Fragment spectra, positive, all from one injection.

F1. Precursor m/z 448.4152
79.054 11 C6H7+
81.070 8 C6H9+
85.065 21 C5H9O+
93.070 22 C7H9+
95.085 4 C7H11+
97.065 2
107.086 23 C8H11+
109.101 3
128.107 2
135.117 74 C10H15+
152.144 90 C10H18N+
166.159 4
167.143 100 C11H19O+
184.170 80 C11H22NO+
416.389 26 C28H50NO+
448.417 11 precursor
Call: Ion formula C29H54NO2+; adduct and structure open. Estimated probability 0.96. RT 774 s.

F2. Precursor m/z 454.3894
81.070 29 C6H9+
83.086 15 C6H11+
93.070 12 C7H9+
95.086 30 C7H11+
107.086 14 C8H11+
109.101 19 C8H13+
111.081 10 C7H11O+
119.086 10 C9H11+
121.101 14 C9H13+
129.070 19 C10H9+
135.117 14 C10H15+
137.133 16 C10H17+
154.123 10 C9H16NO+
156.102 10 C8H14NO2+
219.174 15 C15H23O+
221.154 100 C14H21O2+
320.295 40 C21H38NO+
338.306 76 C21H40NO2+
Call: Best ion formula, uncertain: C27H52NO4+. Estimated probability 0.83. RT 705 s.

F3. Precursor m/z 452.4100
89.060 6
95.086 3
109.101 10 C8H13+
119.086 3
133.086 4
137.096 2
154.123 66 C9H16NO+
171.117 2
186.149 100 C10H20NO2+
239.149 5
371.163 3
Call: Ion C28H54NO3+, likely [M+H]+ of C28H53NO3; structure open. Estimated probability 0.98. RT 770 s.
Chance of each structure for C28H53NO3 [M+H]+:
- CCCCCCCCCCCCCCCCCC(=O)NCC1(CC(=O)OC)CCCCC1 (in silico) 0.14
- CCCCCCCCCCCCCCCCCCC(=O)NCC1(CC(=O)O)CCCCC1 (in silico) 0.06
- not listed 0.80

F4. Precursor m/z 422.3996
81.070 100 C6H9+
83.086 14 C6H11+
95.086 11 C7H11+
97.101 18 C7H13+
100.076 8 C5H10NO+
107.086 7 C8H11+
109.101 7 C8H13+
111.081 5 C7H11O+
111.117 6 C8H15+
121.102 8 C9H13+
123.117 88 C9H15+
135.117 10 C10H15+
141.128 27 C9H17O+
156.138 7 C9H18NO+
158.154 26 C9H20NO+
247.242 19 C18H31+
265.253 13 C18H33O+
282.279 53 C18H36NO+
Call: Best ion formula, uncertain: C27H52NO2+. Estimated probability 0.80. RT 753 s.

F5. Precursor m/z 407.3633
98.097 53 C6H12N+
114.091 33 C6H12NO+
126.091 100 C7H12NO+
Call: Ion formula C25H47N2O2+; adduct and structure open. Estimated probability 0.99. RT 701 s.

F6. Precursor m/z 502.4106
81.070 39 C6H9+
83.086 7 C6H11+
85.065 13 C5H9O+
95.049 9 C6H7O+
95.086 30 C7H11+
113.060 28 C6H9O2+
127.075 13 C7H11O2+
131.070 9 C6H11O3+
137.133 20 C10H17+
145.086 10 C7H13O3+
203.143 8 C14H19O+
243.196 100 C14H27O3+
249.185 12 C16H25O2+
267.196 82 C16H27O3+
284.222 25 C16H30NO3+
285.207 17 C16H29O4+
403.322 11 C26H43O3+
421.333 10
Call: Ion formula C28H56NO6+; adduct and structure open. Estimated probability 0.91. RT 730 s.

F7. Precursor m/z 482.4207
81.070 9 C6H9+
89.060 15
91.054 8 C7H7+
93.070 11 C7H9+
95.086 25 C7H11+
109.101 41 C8H13+
119.086 32 C9H11+
133.086 8
137.096 91 C9H13O+
154.123 34 C9H16NO+
169.123 23 C10H17O2+
186.149 100 C10H20NO2+
187.133 7 C10H19O3+
201.149 24 C11H21O3+
247.242 8 C18H31+
265.252 8 C18H33O+
282.279 36 C18H36NO+
283.176 9
Call: Best ion formula, uncertain: C29H56NO4+. Estimated probability 0.82. RT 728 s.

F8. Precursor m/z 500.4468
81.070 6 C6H9+
91.054 14 C7H7+
93.070 100 C7H9+
95.049 7 C6H7O+
95.086 7 C7H11+
105.070 8 C8H9+
119.086 9 C9H11+
121.102 5 C9H13+
135.117 5 C10H15+
145.101 22 C11H13+
159.117 11 C12H15+
161.133 34 C12H17+
173.133 8 C13H17+
175.148 6 C13H19+
201.164 39 C15H21+
219.175 14 C15H23O+
236.201 20 C15H26NO+
282.280 12 C18H36NO+
Call: Ion formula C33H58NO2+; adduct and structure open. Estimated probability 0.91. RT 762 s.

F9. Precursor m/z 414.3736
81.070 2
83.086 2
93.070 2
95.086 2
97.101 3
105.070 13 C8H9+
133.101 100 C10H13+
135.117 3
150.128 3
247.242 4 C18H31+
265.253 5 C18H33O+
282.279 17 C18H36NO+
373.163 2
Call: Ion C28H48NO+, likely [M+H]+ of C28H47NO; structure open. Estimated probability 0.73. RT 735 s.

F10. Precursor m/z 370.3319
79.055 2
83.086 12 C6H11+
89.060 3
91.054 3
93.070 11 C7H9+
95.086 3
105.070 3
106.065 4
107.071 3
107.086 24 C8H11+
109.101 5 C8H13+
111.117 3
119.086 8 C9H11+
121.101 23 C9H13+
135.117 100 C10H15+
149.133 11 C11H17+
163.133 9 C8H19O3+
191.180 9 C14H23+
Call: Best ion formula, uncertain: C22H44NO3+. Estimated probability 0.78. RT 706 s.

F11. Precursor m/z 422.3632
81.070 20 C6H9+
82.065 2
83.086 7 C6H11+
95.086 3
97.101 2
98.097 12 C6H12N+
109.065 2
111.081 6 C7H11O+
121.101 2
123.117 3
126.091 50 C7H12NO+
140.107 14 C8H14NO+
140.144 9 C9H18N+
141.091 2
158.118 100 C8H16NO2+
158.154 70 C9H20NO+
Call: Ion C26H48NO3+, likely [M+H]+ of C26H47NO3; structure open. Estimated probability 0.78. RT 707 s.

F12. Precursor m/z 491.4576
81.070 4
83.086 2
93.070 2
95.086 4 C7H11+
109.101 11 C8H13+
119.086 3
137.096 3
154.123 100 C9H16NO+
171.149 64 C9H19N2O+
210.185 87 C13H24NO+
227.212 9 C13H27N2O+
474.429 7
491.461 7 precursor
Call: Ion formula C31H59N2O2+; adduct and structure open. Estimated probability 0.94. RT 748 s.

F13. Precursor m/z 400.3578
91.054 11 C7H7+
93.070 11 C7H9+
119.086 100 C9H11+
121.065 4
136.112 33 C9H14N+
271.154 5
282.280 2
400.359 2 precursor
Call: Ion formula C27H46NO+; adduct and structure open. Estimated probability 1.00. RT 738 s.

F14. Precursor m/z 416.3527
81.070 8 C6H9+
91.054 9 C7H7+
93.070 31 C7H9+
95.086 7 C7H11+
107.086 17 C8H11+
109.102 12 C8H13+
119.086 24 C9H11+
133.101 5 C10H13+
135.117 13 C10H15+
136.112 11 C9H14N+
137.096 7 C9H13O+
152.070 7 C8H10NO2+
152.107 10 C9H14NO+
152.144 7 C10H18N+
154.123 100 C9H16NO+
177.846 5
245.226 5 C18H29+
416.349 16 precursor
Call: Ion formula C27H46NO2+; adduct and structure open. Estimated probability 1.00. RT 764 s.

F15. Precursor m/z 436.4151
81.070 12 C6H9+
83.086 2
85.101 3
89.060 4
95.086 19 C7H11+
97.101 5 C7H13+
109.101 2
112.076 5 C6H10NO+
112.112 3
137.133 4
140.107 14 C8H14NO+
154.123 4
154.159 18 C10H20N+
172.133 30 C9H18NO2+
172.170 100 C10H22NO+
436.418 10 precursor
Call: Ion formula C28H54NO2+; adduct and structure open. Estimated probability 0.97. RT 722 s.

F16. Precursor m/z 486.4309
81.070 16 C6H9+
85.065 10 C5H9O+
93.070 18 C7H9+
95.086 15 C7H11+
98.097 16 C6H12N+
105.070 16 C8H9+
107.085 18 C8H11+
110.097 52 C7H12N+
119.086 11 C9H11+
131.086 22 C10H11+
133.101 11 C10H13+
145.101 30 C11H13+
161.133 24 C12H17+
187.148 92 C14H19+
204.175 18 C14H22N+
205.158 16 C14H21O+
222.185 100 C14H24NO+
486.432 24 precursor
Call: Ion formula C32H56NO2+; adduct and structure open. Estimated probability 0.98. RT 755 s.

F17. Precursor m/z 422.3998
81.070 34 C6H9+
83.086 7 C6H11+
84.081 7 C5H10N+
95.086 10 C7H11+
97.101 5 C7H13+
98.096 5 C6H12N+
112.076 53 C6H10NO+
123.117 19 C9H15+
126.091 17 C7H12NO+
135.117 4
140.107 17 C8H14NO+
140.144 73 C9H18N+
141.091 5 C8H13O2+
156.138 6 C9H18NO+
157.142 6
158.118 62 C8H16NO2+
158.154 100 C9H20NO+
404.389 8 C27H50NO+
Call: Ion formula C27H52NO2+; adduct and structure open. Estimated probability 1.00. RT 709 s.

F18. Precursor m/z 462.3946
81.070 5 C6H9+
93.070 8 C7H9+
94.065 13 C6H8N+
95.086 8 C7H11+
107.086 4 C8H11+
109.101 13 C8H13+
111.081 16 C7H11O+
121.101 6 C9H13+
123.117 6 C9H15+
137.096 6 C9H13O+
154.123 9 C9H16NO+
155.107 100 C9H15O2+
163.112 4 C11H15O+
180.138 8 C11H18NO+
181.123 5 C11H17O2+
198.149 37 C11H20NO2+
198.185 9 C12H24NO+
462.397 12 precursor
Call: Best ion formula, uncertain: C29H52NO3+. Estimated probability 0.72. RT 738 s.

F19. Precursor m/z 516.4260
81.070 47 C6H9+
83.086 34 C6H11+
95.086 50 C7H11+
97.101 37 C7H13+
109.101 45 C8H13+
111.117 26 C8H15+
123.117 23 C9H15+
133.102 21 C10H13+
141.127 17 C9H17O+
161.132 19 C12H17+
173.117 22 C9H17O3+
175.148 18 C13H19+
243.196 17 C14H27O3+
245.227 42 C18H29+
263.237 56 C18H31O+
281.248 42 C18H33O2+
299.258 100 C18H35O3+
313.274 21 C19H37O3+
Call: Ion C29H58NO6+, likely [M+NH4]+ of C29H54O6; structure open. Estimated probability 0.97. RT 751 s.

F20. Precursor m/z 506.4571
81.070 4
93.070 2
95.086 4 C7H11+
107.085 2
109.101 10 C8H13+
111.117 3
119.086 4
125.096 3
137.096 4
154.123 51 C9H16NO+
186.149 100 C10H20NO2+
242.175 3
457.405 3
474.431 5 C31H56NO2+
506.458 30 precursor
Call: Ion formula C32H60NO3+; adduct and structure open. Estimated probability 0.99. RT 708 s.

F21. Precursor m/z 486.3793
81.070 26 C6H9+
83.086 13 C6H11+
85.065 16 C5H9O+
93.070 14 C7H9+
95.086 51 C7H11+
107.086 13 C8H11+
109.101 21 C8H13+
111.117 14 C8H15+
113.060 49 C6H9O2+
113.096 23 C7H13O+
131.071 22 C6H11O3+
135.117 40 C10H15+
137.133 15 C10H17+
153.128 91 C10H17O+
171.138 63 C10H19O2+
237.186 32 C15H25O2+
283.191 100 C16H27O4+
315.217 86 C17H31O5+
Call: Ion formula C27H52NO6+; adduct and structure open. Estimated probability 0.91. RT 708 s.

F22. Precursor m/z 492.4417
81.070 6 C6H9+
84.081 4 C5H10N+
95.085 9 C7H11+
109.101 12 C8H13+
111.080 4 C7H11O+
119.086 5 C9H11+
128.071 36 C6H10NO2+
129.074 9
137.096 6 C9H13O+
140.107 8 C8H14NO+
154.123 77 C9H16NO+
172.133 100 C9H18NO2+
184.133 7 C10H18NO2+
210.185 5 C13H24NO+
357.147 4
457.404 5 C31H53O2+
474.431 12 C31H56NO2+
492.443 58 precursor
Call: Best ion formula, uncertain: C31H58NO3+. Estimated probability 0.87. RT 767 s.

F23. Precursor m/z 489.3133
89.060 4
265.063 39 C13H14O4P+
321.125 58 C17H22O4P+
377.188 100 C21H30O4P+
433.250 27 C25H38O4P+
489.314 5 precursor
Call: Ion C29H46O4P+, likely [M+H]+ of C29H45O4P; structure open. Estimated probability 0.94. RT 725 s.
Chance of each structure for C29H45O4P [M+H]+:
- bis(2,4-ditert-butylphenyl) methyl phosphate, COP(=O)(Oc1ccc(C(C)(C)C)cc1C(C)(C)C)Oc1ccc(C(C)(C)C)cc1C(C)(C)C 0.30
- Cc1cc(C(C)(C)C)c(OP(=O)(O)Oc2ccc(C(C)(C)C)cc2C(C)(C)C)c(C(C)(C)C)c1 (in silico) 0.08
- not listed 0.62

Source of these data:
Source given for the study: environmental samples
Acquired on: Q Exactive
Study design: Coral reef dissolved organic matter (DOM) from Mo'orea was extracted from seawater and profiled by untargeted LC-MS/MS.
Material: seawater DOM (PPL extract)
Method: Q Exactive LC-MS/MS, PPL extract
Setting: coral reef, Mo'orea
Dataset: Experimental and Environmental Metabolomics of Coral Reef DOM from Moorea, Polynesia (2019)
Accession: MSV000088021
